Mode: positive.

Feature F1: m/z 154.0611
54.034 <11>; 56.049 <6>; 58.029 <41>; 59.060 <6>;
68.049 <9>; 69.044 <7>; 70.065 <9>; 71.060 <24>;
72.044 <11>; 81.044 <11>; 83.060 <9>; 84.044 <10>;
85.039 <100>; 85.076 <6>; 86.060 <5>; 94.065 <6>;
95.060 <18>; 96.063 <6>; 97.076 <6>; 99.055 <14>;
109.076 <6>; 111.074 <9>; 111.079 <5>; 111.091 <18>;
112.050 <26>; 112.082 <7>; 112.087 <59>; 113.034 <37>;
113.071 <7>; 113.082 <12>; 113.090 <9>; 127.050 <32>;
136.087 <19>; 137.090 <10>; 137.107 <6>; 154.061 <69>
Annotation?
Composition C6H8N3O2+; not identified further. (p = 0.98). RT = 12.8 min.
Peak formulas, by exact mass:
  154.061 = C6H8N3O2+ (precursor)
  127.050 = C5H7N2O2+
  113.034 = C4H5N2O2+
  112.050 = C4H6N3O+
  99.055 = C4H7N2O+
  95.060 = C5H7N2+
  86.060 = C4H8NO+
  85.039 = C3H5N2O+
  84.044 = C4H6NO+
  83.060 = C4H7N2+
  81.044 = C4H5N2+
  72.044 = C3H6NO+
  71.060 = C3H7N2+
  70.065 = C4H8N+
  69.044 = C3H5N2+
  68.049 = C4H6N+
  58.029 = C2H4NO+
  56.049 = C3H6N+
  54.034 = C3H4N+

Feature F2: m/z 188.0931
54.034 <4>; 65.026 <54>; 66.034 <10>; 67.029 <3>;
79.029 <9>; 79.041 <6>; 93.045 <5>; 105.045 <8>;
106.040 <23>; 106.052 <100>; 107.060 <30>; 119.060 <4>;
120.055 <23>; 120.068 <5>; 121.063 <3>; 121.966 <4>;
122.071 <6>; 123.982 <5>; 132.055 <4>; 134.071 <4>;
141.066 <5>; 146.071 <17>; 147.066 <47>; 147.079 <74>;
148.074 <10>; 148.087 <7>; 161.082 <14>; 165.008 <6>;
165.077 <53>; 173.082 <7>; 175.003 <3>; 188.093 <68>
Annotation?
Composition C9H10N5+; not identified further. (p = 0.98). RT = 12.8 min.
Peak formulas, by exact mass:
  188.093 = C9H10N5+ (precursor)
  161.082 = C8H9N4+
  148.087 = C8H10N3+
  148.074 = C7H8N4+•
  147.079 = C8H9N3+•
  147.066 = C7H7N4+
  146.071 = C8H8N3+
  134.071 = C7H8N3+
  132.055 = C7H6N3+
  122.071 = C6H8N3+
  120.055 = C6H6N3+
  119.060 = C7H7N2+
  107.060 = C6H7N2+
  106.052 = C6H6N2+•
  106.040 = C5H4N3+
  105.045 = C6H5N2+
  93.045 = C5H5N2+
  79.029 = C4H3N2+
  66.034 = C4H4N+
  65.026 = C4H3N+•

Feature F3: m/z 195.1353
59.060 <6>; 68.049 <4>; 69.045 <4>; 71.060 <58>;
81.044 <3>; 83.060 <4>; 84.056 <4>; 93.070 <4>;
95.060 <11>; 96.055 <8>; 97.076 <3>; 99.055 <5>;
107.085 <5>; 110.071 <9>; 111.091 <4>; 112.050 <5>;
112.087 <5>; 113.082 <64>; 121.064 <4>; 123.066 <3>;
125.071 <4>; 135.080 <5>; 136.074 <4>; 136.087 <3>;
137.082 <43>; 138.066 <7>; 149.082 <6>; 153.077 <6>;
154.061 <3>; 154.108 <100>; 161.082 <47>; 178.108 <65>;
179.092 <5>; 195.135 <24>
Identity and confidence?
Composition C8H15N6+; not identified further. (p = 0.99). RT = 12.8 min.
Peak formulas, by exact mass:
  195.135 = C8H15N6+ (precursor)
  178.108 = C8H12N5+
  154.108 = C6H12N5+
  149.082 = C7H9N4+
  137.082 = C6H9N4+
  113.082 = C4H9N4+
  112.087 = C5H10N3+
  110.071 = C5H8N3+
  96.055 = C4H6N3+
  95.060 = C5H7N2+
  71.060 = C3H7N2+
  69.045 = C3H5N2+
  59.060 = C2H7N2+

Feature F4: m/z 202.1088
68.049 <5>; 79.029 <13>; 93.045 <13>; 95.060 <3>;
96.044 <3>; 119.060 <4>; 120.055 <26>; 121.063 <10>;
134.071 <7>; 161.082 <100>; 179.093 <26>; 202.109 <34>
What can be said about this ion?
Composition C10H12N5+; not identified further. (p = 0.99). RT = 12.8 min.
Peak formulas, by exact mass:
  202.109 = C10H12N5+ (precursor)
  161.082 = C8H9N4+
  134.071 = C7H8N3+
  120.055 = C6H6N3+
  93.045 = C5H5N2+
  79.029 = C4H3N2+
  68.049 = C4H6N+

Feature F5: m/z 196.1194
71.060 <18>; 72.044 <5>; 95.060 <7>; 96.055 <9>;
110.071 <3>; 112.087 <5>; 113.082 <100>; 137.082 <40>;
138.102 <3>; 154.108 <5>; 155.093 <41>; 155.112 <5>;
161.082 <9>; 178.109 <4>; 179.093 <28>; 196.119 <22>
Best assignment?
Composition C8H14N5O+; not identified further. (p = 0.99). RT = 12.8 min.
Peak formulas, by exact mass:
  196.119 = C8H14N5O+ (precursor)
  179.093 = C8H11N4O+
  178.109 = C8H12N5+
  161.082 = C8H9N4+
  155.093 = C6H11N4O+
  154.108 = C6H12N5+
  137.082 = C6H9N4+
  113.082 = C4H9N4+
  112.087 = C5H10N3+
  96.055 = C4H6N3+
  95.060 = C5H7N2+
  72.044 = C3H6NO+
  71.060 = C3H7N2+

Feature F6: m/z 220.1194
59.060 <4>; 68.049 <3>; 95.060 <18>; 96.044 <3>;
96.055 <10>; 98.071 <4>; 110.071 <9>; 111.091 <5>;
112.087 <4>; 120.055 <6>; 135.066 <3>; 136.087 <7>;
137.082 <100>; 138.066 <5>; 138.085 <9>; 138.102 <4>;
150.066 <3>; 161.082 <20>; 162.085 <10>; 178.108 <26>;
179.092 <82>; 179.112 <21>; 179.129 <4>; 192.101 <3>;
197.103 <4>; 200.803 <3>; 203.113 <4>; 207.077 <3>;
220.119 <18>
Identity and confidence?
Composition C10H14N5O+; not identified further. Another ion of the same compound would help confirm this. (p = 0.98). RT = 12.8 min.
Peak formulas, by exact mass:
  220.119 = C10H14N5O+ (precursor)
  179.092 = C8H11N4O+
  178.108 = C8H12N5+
  161.082 = C8H9N4+
  138.102 = C7H12N3+
  138.066 = C6H8N3O+
  137.082 = C6H9N4+
  136.087 = C7H10N3+
  120.055 = C6H6N3+
  111.091 = C6H11N2+
  110.071 = C5H8N3+
  96.055 = C4H6N3+
  95.060 = C5H7N2+
  59.060 = C2H7N2+

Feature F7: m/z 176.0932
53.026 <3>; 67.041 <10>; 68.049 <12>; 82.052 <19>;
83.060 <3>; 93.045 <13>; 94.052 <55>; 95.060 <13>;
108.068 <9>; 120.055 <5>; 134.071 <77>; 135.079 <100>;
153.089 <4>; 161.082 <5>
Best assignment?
Composition C8H10N5+; not identified further. (p = 0.99). RT = 12.8 min.
Peak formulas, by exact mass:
  135.079 = C7H9N3+•
  134.071 = C7H8N3+
  120.055 = C6H6N3+
  95.060 = C5H7N2+
  94.052 = C5H6N2+•
  93.045 = C5H5N2+
  68.049 = C4H6N+

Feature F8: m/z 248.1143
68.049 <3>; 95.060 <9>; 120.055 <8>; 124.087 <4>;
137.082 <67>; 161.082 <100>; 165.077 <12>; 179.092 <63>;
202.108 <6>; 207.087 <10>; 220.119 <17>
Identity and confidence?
Best ion formula, uncertain: C11H14N5O2+. (p = 0.61). RT = 12.9 min.
Peak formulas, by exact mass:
  220.119 = C10H14N5O+
  207.087 = C9H11N4O2+
  202.108 = C10H12N5+
  179.092 = C8H11N4O+
  165.077 = C7H9N4O+
  161.082 = C8H9N4+
  137.082 = C6H9N4+
  120.055 = C6H6N3+
  95.060 = C5H7N2+

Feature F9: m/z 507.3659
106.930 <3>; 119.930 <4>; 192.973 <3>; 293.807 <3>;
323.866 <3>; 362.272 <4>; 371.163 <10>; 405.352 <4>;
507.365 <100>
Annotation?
Unassigned. RT = 12.9 min

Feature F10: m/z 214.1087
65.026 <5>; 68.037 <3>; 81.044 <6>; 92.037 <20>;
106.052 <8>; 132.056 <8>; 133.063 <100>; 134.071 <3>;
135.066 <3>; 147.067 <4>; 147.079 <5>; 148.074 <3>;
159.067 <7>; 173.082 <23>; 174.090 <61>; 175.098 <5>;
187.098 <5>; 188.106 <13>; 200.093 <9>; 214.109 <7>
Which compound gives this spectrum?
Composition C11H12N5+; not identified further. (p = 0.96). RT = 12.9 min.
Peak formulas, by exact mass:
  214.109 = C11H12N5+ (precursor)
  200.093 = C10H10N5+
  188.106 = C10H12N4+•
  187.098 = C10H11N4+
  175.098 = C9H11N4+
  174.090 = C9H10N4+•
  173.082 = C9H9N4+
  159.067 = C8H7N4+
  133.063 = C7H7N3+•
  132.056 = C7H6N3+
  92.037 = C5H4N2+•
  81.044 = C4H5N2+

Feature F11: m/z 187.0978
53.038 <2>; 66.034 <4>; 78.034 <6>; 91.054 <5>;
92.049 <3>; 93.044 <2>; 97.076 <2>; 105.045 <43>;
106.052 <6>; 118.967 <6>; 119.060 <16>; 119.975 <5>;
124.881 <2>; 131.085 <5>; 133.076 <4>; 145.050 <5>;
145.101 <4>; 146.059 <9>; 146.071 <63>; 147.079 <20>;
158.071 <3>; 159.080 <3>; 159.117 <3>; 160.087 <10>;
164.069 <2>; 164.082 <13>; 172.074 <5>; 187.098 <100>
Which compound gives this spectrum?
Composition C10H11N4+; not identified further. (p = 0.99). RT = 12.9 min.
Peak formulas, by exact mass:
  187.098 = C10H11N4+ (precursor)
  160.087 = C9H10N3+
  158.071 = C9H8N3+
  147.079 = C8H9N3+•
  146.071 = C8H8N3+
  146.059 = C7H6N4+•
  145.050 = C7H5N4+
  133.076 = C8H9N2+
  119.060 = C7H7N2+
  105.045 = C6H5N2+
  92.049 = C6H6N+
  91.054 = C7H7+
  78.034 = C5H4N+
  66.034 = C4H4N+

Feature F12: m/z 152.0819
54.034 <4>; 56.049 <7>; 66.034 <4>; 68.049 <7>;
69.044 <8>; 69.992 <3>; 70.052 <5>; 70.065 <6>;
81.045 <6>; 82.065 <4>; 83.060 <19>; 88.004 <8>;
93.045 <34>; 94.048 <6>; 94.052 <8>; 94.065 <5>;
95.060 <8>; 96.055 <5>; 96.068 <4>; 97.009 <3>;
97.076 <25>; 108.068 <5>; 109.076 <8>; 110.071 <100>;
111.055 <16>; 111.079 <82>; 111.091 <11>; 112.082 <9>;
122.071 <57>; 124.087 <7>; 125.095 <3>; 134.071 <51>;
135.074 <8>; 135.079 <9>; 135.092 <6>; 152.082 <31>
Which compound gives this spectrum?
Composition C7H10N3O+; not identified further. (p = 0.94). RT = 12.9 min.
Peak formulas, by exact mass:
  152.082 = C7H10N3O+ (precursor)
  134.071 = C7H8N3+
  124.087 = C6H10N3+
  122.071 = C6H8N3+
  111.055 = C5H7N2O+
  110.071 = C5H8N3+
  109.076 = C6H9N2+
  97.076 = C5H9N2+
  96.055 = C4H6N3+
  95.060 = C5H7N2+
  94.065 = C6H8N+
  93.045 = C5H5N2+
  83.060 = C4H7N2+
  82.065 = C5H8N+
  81.045 = C4H5N2+
  70.065 = C4H8N+
  69.044 = C3H5N2+
  68.049 = C4H6N+
  56.049 = C3H6N+

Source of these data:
Mass spectrometer: Orbitrap Fusion Lumos
Sample: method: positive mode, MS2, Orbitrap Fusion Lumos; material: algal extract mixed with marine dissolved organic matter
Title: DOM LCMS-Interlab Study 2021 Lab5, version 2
